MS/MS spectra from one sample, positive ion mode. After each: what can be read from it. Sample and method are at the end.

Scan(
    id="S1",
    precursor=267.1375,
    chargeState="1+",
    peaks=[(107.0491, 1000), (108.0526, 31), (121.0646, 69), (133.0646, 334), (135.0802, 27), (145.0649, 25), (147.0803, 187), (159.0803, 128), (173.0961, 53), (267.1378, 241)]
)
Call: The ion is C18H19O2+. Confidence 1.00. Retention time: 3.7 min.
Assigned peaks: 107.0491 C7H7O+; 121.0646 C8H9O+; 133.0646 C9H9O+; 147.0803 C10H11O+; 159.0803 C11H11O+; 173.0961 C12H13O+ loss of C6H6O; 267.1378 C18H19O2+ (precursor)

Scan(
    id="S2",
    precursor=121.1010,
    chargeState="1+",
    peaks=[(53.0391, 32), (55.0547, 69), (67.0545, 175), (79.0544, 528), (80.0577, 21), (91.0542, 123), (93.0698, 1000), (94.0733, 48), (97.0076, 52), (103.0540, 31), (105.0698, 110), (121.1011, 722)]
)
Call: The ion is C9H13+. Confidence 1.00. Retention time: 3.7 min.
Assigned peaks: 55.0547 C4H7+ loss of C5H6; 67.0545 C5H7+ loss of C4H6; 79.0544 C6H7+ loss of C3H6; 91.0542 C7H7+ loss of C2H6; 93.0698 C7H9+ loss of C2H4; 105.0698 C8H9+ loss of CH4; 121.1011 C9H13+ (precursor)

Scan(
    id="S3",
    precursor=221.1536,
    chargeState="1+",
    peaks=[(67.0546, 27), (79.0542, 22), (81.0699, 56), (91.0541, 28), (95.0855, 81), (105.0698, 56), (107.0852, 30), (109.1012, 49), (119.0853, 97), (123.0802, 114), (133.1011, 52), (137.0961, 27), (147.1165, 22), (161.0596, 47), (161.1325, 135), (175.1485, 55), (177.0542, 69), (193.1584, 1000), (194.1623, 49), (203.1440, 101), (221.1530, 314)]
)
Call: The ion is C14H21O2+. Confidence 1.00. Retention time: 3.8 min.
Assigned peaks: 81.0699 C6H9+; 95.0855 C7H11+; 105.0698 C8H9+; 109.1012 C8H13+; 119.0853 C9H11+; 123.0802 C8H11O+ loss of C6H10O; 133.1011 C10H13+ loss of C4H8O2; 161.1325 C12H17+ loss of C2H4O2; 175.1485 C13H19+ loss of CH2O2; 193.1584 C13H21O+ loss of CO; 221.1530 C14H21O2+ (precursor)

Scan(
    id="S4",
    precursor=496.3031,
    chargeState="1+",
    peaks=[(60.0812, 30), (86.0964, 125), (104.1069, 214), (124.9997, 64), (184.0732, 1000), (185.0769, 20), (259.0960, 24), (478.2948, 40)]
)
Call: Lipid PC 15:0 (C23H46NO8P, [M+H]+); chains and positions are not fixed. Confidence 0.95. Retention time: 3.8 min.
Assigned peaks: 86.0964 C5H12N+; 104.1069 C5H14NO+; 124.9997 C2H6O4P+; 184.0732 C5H15NO4P+

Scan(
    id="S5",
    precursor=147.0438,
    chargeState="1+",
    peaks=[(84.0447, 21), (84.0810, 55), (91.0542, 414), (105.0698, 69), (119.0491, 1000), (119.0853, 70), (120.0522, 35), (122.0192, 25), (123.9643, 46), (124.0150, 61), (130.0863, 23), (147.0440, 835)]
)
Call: The ion is C9H7O2+. Confidence 1.00. Retention time: 3.9 min.
Assigned peaks: 91.0542 C7H7+ loss of C2O2; 119.0491 C8H7O+ loss of CO; 147.0440 C9H7O2+ (precursor)

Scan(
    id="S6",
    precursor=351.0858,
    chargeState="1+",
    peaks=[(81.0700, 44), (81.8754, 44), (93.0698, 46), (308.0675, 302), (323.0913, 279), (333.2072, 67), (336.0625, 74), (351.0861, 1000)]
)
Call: Best ion formula, uncertain: C20H15O6+. Confidence 0.59. Retention time: 3.9 min.
Assigned peaks: 308.0675 C18H12O5+•; 323.0913 C19H15O5+ loss of CO; 336.0625 C19H12O6+•; 351.0861 C20H15O6+ (precursor)

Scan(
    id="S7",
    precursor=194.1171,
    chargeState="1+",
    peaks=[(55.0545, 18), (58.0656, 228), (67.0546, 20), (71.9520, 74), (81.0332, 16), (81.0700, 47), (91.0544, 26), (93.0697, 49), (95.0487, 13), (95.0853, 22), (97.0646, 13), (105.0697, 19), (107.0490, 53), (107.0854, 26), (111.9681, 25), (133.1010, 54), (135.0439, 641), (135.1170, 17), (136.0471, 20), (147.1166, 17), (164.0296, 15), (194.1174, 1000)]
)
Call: The ion is C11H16NO2+. Confidence 1.00. Retention time: 3.9 min.
Assigned peaks: 58.0656 C3H8N+; 81.0700 C6H9+; 91.0544 C7H7+; 93.0697 C7H9+; 107.0490 C7H7O+ loss of C4H9NO; 107.0854 C8H11+ loss of C3H5NO2; 133.1010 C10H13+ loss of CH3NO2; 135.0439 C8H7O2+ loss of C3H9N; 194.1174 C11H16NO2+ (precursor)
Candidates for C11H16NO2 [M]+, with the chance of each: (4-carboxyphenyl)methyl-trimethylazanium, C[N+](C)(C)Cc1ccc(C(=O)O)cc1, p=0.30; none of these, p=0.70

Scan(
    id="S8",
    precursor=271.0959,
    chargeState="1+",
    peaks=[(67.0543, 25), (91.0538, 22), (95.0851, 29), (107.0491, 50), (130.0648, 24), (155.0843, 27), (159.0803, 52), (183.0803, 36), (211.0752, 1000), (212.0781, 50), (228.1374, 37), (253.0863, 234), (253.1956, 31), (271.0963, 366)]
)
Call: The ion is C16H15O4+. Confidence 0.98. Retention time: 3.9 min.
Assigned peaks: 107.0491 C7H7O+; 159.0803 C11H11O+; 211.0752 C14H11O2+ loss of C2H4O2; 253.0863 C16H13O3+ loss of H2O; 271.0963 C16H15O4+ (precursor)

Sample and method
Source: Mus musculus
Acquired on: Q Exactive
Preparation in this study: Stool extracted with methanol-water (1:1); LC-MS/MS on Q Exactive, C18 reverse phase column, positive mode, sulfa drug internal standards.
Sample metadata: sleep: sleep deprivation; method: C18 reverse phase, positive mode, Q Exactive; extract: methanol-water (1:1); time: necropsy; strain: C57BL/6N; material: stool; latitude and longitude as deposited: 42.06 N, 87.67 W; treatment: MV
Dataset: ONR Primary - Stool
Accession: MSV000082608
